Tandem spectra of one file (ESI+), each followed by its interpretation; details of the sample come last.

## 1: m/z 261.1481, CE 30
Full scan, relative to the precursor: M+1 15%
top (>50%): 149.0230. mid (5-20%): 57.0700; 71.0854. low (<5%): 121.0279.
Composition C16H21O3+; not identified further. Likely class: Benzene and substituted derivatives. Elutes at 1367 s.
Peak assignments: 57.0700: C4H9+ | 71.0854: C5H11+ | 121.0279: C7H5O2+ | 149.0230: C8H5O3+

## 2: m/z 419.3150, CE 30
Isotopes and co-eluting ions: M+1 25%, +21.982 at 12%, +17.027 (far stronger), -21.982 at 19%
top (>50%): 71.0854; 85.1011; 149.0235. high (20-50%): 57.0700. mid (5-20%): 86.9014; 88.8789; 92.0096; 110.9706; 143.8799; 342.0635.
Composition C26H43O4+; not identified further. Likely class: Benzene and substituted derivatives. Elutes at 1366 s.
Peak assignments: 57.0700: C4H9+ | 71.0854: C5H11+ | 85.1011: C6H13+ | 149.0235: C8H5O3+

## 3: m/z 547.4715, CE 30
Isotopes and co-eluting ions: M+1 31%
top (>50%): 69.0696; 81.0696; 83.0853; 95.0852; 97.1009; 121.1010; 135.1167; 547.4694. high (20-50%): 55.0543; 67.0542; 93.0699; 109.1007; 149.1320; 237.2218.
Composition C35H63O4+; not identified further. Likely class: Glycerolipids. Elutes at 1376 s.
Peak assignments: 55.0543: C4H7+ | 67.0542: C5H7+ | 69.0696: C5H9+ | 81.0696: C6H9+ | 83.0853: C6H11+ | 93.0699: C7H9+ | 95.0852: C7H11+ | 97.1009: C7H13+ | 109.1007: C8H13+ | 121.1010: C9H13+ | 135.1167: C10H15+ | 149.1320: C11H17+ | 547.4694: C35H63O4+ precursor

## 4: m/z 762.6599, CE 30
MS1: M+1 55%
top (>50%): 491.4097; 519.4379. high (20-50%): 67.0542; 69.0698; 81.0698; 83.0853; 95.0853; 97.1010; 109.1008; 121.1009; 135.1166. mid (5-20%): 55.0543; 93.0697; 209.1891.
Lipid: TG 44:3 (C47H84O6, [M+NH4]+). Elutes at 1374 s.
Peak assignments: 55.0543: C4H7+ | 67.0542: C5H7+ | 69.0698: C5H9+ | 81.0698: C6H9+ | 83.0853: C6H11+ | 93.0697: C7H9+ | 95.0853: C7H11+ | 97.1010: C7H13+ | 109.1008: C8H13+ | 121.1009: C9H13+ | 135.1166: C10H15+ | 209.1891: C14H25O+ | 491.4097: C31H55O4+ | 519.4379: C33H59O4+

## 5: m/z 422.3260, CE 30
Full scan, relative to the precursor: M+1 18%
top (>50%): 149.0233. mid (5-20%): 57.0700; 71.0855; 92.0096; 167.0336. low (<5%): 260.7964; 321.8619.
C25H44NO4+; most likely C25H40O4 as [M+NH4]+. No structure assigned. Likely class: Benzene and substituted derivatives. Elutes at 1366 s.
Peak assignments: 57.0700: C4H9+ | 71.0855: C5H11+ | 149.0233: C8H5O3+ | 167.0336: C8H7O4+

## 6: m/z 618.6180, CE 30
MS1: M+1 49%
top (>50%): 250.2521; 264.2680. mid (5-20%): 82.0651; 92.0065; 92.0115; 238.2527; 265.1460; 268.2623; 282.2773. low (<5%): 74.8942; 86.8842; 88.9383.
Lipid: Cer 41:1;O2 (C41H81NO3, [M+H-H2O]+). Elutes at 1372 s.
Peak assignments: 82.0651: C5H8N+ | 238.2527: C16H32N+ | 250.2521: C17H32N+ | 264.2680: C18H34N+ | 268.2623: C17H34NO+

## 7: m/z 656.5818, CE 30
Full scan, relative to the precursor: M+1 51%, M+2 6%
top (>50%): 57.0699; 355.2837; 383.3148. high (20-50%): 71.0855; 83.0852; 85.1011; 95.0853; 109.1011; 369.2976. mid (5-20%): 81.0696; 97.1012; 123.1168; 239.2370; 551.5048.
C39H78NO6+; most likely C39H74O6 as [M+NH4]+. No structure assigned. Likely class: Glycerolipids. Elutes at 1366 s.
Peak assignments: 57.0699: C4H9+ | 71.0855: C5H11+ | 81.0696: C6H9+ | 83.0852: C6H11+ | 85.1011: C6H13+ | 95.0853: C7H11+ | 97.1012: C7H13+ | 109.1011: C8H13+ | 123.1168: C9H15+ | 239.2370: C16H31O+ | 355.2837: C21H39O4+ | 383.3148: C23H43O4+ | 551.5048: C38H65NO+•

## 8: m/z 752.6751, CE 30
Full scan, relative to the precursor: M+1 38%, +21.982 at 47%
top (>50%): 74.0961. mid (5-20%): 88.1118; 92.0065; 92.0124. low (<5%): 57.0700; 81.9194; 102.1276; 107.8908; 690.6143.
Tentative composition C46H90NO6+. Elutes at 1369 s.
Peak assignments: 57.0700: C4H9+

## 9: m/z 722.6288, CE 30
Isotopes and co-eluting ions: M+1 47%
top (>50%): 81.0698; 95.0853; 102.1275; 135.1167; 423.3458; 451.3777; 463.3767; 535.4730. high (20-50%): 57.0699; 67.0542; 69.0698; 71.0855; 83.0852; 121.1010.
Composition C44H84NO6+; not identified further. Likely class: Glycerolipids. Elutes at 1368 s.
Peak assignments: 57.0699: C4H9+ | 67.0542: C5H7+ | 69.0698: C5H9+ | 71.0855: C5H11+ | 81.0698: C6H9+ | 83.0852: C6H11+ | 95.0853: C7H11+ | 121.1010: C9H13+ | 135.1167: C10H15+ | 423.3458: C26H47O4+ | 451.3777: C28H51O4+ | 463.3767: C29H51O4+

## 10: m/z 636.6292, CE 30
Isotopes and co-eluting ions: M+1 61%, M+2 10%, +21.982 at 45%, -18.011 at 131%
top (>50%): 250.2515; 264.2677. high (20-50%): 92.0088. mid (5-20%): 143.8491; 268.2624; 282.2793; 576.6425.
[M+H]+ of Cer 41:1;O2, C41H81NO3 (rule-based lipid annotation). Sum composition; the individual chains are not resolved. Elutes at 1372 s.
Peak assignments: 250.2515: C17H32N+ | 264.2677: C18H34N+ | 268.2624: C17H34NO+ | 282.2793: C18H36NO+

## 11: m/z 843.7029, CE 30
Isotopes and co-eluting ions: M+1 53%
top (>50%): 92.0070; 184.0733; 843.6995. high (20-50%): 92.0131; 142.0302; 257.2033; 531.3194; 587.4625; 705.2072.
Unassigned. Elutes at 1377 s.

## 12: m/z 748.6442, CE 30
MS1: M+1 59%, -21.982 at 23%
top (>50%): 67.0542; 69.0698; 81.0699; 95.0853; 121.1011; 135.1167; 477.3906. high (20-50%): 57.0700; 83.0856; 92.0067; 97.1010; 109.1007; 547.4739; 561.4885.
Level 3: TG 43:3 | C46H82O6 | [M+NH4]+. Elutes at 1373 s.
Peak assignments: 57.0700: C4H9+ | 67.0542: C5H7+ | 69.0698: C5H9+ | 81.0699: C6H9+ | 83.0856: C6H11+ | 95.0853: C7H11+ | 97.1010: C7H13+ | 109.1007: C8H13+ | 121.1011: C9H13+ | 135.1167: C10H15+

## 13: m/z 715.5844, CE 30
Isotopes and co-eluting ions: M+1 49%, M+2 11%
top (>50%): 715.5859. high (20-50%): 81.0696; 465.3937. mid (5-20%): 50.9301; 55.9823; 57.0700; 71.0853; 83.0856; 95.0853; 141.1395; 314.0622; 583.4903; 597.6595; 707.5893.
Tentative composition C43H80NaO6+. Elutes at 1373 s.
Peak assignments: 57.0700: C4H9+ | 71.0853: C5H11+ | 81.0696: C6H9+ | 83.0856: C6H11+ | 95.0853: C7H11+ | 465.3937: C29H53O4+ | 715.5859: C43H80NaO6+ precursor

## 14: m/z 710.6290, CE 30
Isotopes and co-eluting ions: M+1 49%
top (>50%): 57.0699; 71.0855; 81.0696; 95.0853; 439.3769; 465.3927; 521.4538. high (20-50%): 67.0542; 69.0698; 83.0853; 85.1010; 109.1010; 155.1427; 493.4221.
[M+NH4]+ of TG 40:1, C43H80O6 (rule-based lipid annotation). Elutes at 1372 s.
Peak assignments: 57.0699: C4H9+ | 67.0542: C5H7+ | 69.0698: C5H9+ | 71.0855: C5H11+ | 81.0696: C6H9+ | 83.0853: C6H11+ | 85.1010: C6H13+ | 95.0853: C7H11+ | 109.1010: C8H13+ | 155.1427: C10H19O+ | 439.3769: C27H51O4+ | 465.3927: C29H53O4+ | 521.4538: C33H61O4+

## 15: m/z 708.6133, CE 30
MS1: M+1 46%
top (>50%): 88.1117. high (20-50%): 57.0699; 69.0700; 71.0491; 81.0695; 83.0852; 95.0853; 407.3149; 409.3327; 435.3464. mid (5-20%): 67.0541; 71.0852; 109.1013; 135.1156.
Composition C43H82NO6+; not identified further. Likely class: Glycerolipids. Elutes at 1365 s.
Peak assignments: 57.0699: C4H9+ | 67.0541: C5H7+ | 69.0700: C5H9+ | 71.0491: C4H7O+ | 71.0852: C5H11+ | 81.0695: C6H9+ | 83.0852: C6H11+ | 95.0853: C7H11+ | 109.1013: C8H13+ | 135.1156: C10H15+ | 407.3149: C25H43O4+ | 435.3464: C27H47O4+

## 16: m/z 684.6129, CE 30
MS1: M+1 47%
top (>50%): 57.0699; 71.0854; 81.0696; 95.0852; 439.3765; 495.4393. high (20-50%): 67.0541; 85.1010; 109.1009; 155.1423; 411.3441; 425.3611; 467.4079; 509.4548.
Lipid: TG 38:0 (C41H78O6, [M+NH4]+). Elutes at 1377 s.
Peak assignments: 57.0699: C4H9+ | 67.0541: C5H7+ | 71.0854: C5H11+ | 81.0696: C6H9+ | 85.1010: C6H13+ | 95.0852: C7H11+ | 109.1009: C8H13+ | 155.1423: C10H19O+ | 425.3611: C26H49O4+ | 439.3765: C27H51O4+ | 467.4079: C29H55O4+ | 495.4393: C31H59O4+ | 509.4548: C32H61O4+

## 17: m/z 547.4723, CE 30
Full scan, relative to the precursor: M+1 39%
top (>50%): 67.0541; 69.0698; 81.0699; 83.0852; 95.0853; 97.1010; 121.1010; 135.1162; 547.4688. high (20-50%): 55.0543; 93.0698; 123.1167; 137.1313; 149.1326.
C35H63O4+; most likely C35H64O5 as [M+H-H2O]+. No structure assigned. Likely class: Glycerolipids. Elutes at 1368 s.
Peak assignments: 55.0543: C4H7+ | 67.0541: C5H7+ | 69.0698: C5H9+ | 81.0699: C6H9+ | 83.0852: C6H11+ | 93.0698: C7H9+ | 95.0853: C7H11+ | 97.1010: C7H13+ | 121.1010: C9H13+ | 123.1167: C9H15+ | 135.1162: C10H15+ | 137.1313: C10H17+ | 149.1326: C11H17+ | 547.4688: C35H63O4+ precursor

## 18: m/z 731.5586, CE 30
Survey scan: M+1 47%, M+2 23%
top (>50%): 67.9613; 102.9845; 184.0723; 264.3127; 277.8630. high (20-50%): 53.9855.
Unassigned. Elutes at 1377 s.

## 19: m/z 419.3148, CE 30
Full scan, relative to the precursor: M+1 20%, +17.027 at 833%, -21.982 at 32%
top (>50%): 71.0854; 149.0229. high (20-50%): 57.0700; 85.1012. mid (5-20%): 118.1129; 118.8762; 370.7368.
Composition C26H43O4+; not identified further. Likely class: Benzene and substituted derivatives. Elutes at 1376 s.
Peak assignments: 57.0700: C4H9+ | 71.0854: C5H11+ | 85.1012: C6H13+ | 149.0229: C8H5O3+

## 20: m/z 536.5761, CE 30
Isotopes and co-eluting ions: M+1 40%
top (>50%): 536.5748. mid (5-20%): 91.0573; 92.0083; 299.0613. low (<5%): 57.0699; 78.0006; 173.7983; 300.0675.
Unassigned. Elutes at 1371 s.

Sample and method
Source: Mus musculus
Acquired on: Thermo Q Exactive Orbitrap
Run details: dose: 100 uM; strain: 3T3-L1; material: differentiated adipocytes (cultured cells); time: 96 h; genotype: wild type; treatment: odd-chain fatty acid mix (FA 15:0, FA 17:0)
Study: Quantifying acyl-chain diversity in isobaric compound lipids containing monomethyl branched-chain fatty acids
